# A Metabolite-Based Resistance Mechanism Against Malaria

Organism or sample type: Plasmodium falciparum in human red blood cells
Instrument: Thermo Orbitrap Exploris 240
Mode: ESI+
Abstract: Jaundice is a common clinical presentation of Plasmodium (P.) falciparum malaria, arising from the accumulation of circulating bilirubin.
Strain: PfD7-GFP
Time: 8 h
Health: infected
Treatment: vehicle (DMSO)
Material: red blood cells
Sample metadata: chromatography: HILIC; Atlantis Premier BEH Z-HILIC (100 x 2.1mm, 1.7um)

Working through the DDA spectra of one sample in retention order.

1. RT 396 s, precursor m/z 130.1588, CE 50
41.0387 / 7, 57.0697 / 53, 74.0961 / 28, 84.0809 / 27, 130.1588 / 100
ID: Composition C8H20N+; not identified further. Class: Organonitrogen compounds.
Peak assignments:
  41.0387 = C3H5+ loss of C5H15N
  57.0697 = C4H9+ loss of C4H11N
  74.0961 = C4H12N+ loss of C4H8
  130.1588 = C8H20N+ (precursor)

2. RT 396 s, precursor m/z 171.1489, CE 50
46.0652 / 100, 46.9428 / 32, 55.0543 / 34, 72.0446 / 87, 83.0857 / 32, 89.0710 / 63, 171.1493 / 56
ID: Best structure, with high confidence: 3-Cyclohexyl-1,1-dimethylurea, CN(C)C(=O)NC1CCCCC1 (C9H18N2O, [M+H]+).
Candidates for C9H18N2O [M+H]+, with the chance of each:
  3-Cyclohexyl-1,1-dimethylurea, CN(C)C(=O)NC1CCCCC1, p=92%
  not listed, p=8%
Peak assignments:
  46.0652 = C2H8N+
  55.0543 = C4H7+
  72.0446 = C3H6NO+ loss of C6H13N
  83.0857 = C6H11+ loss of C3H8N2O
  89.0710 = C3H9N2O+ loss of C6H10
  171.1493 = C9H19N2O+ (precursor)

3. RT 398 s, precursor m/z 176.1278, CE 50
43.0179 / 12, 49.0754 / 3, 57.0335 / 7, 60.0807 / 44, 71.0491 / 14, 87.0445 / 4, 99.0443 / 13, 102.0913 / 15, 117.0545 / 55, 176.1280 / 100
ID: Composition C8H18NO3+; not identified further.
Peak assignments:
  43.0179 = C2H3O+
  57.0335 = C3H5O+
  60.0807 = C3H10N+
  71.0491 = C4H7O+
  87.0445 = C4H7O2+ loss of C4H11NO
  99.0443 = C5H7O2+ loss of C3H11NO
  102.0913 = C5H12NO+ loss of C3H6O2
  117.0545 = C5H9O3+ loss of C3H9N
  176.1280 = C8H18NO3+ (precursor)
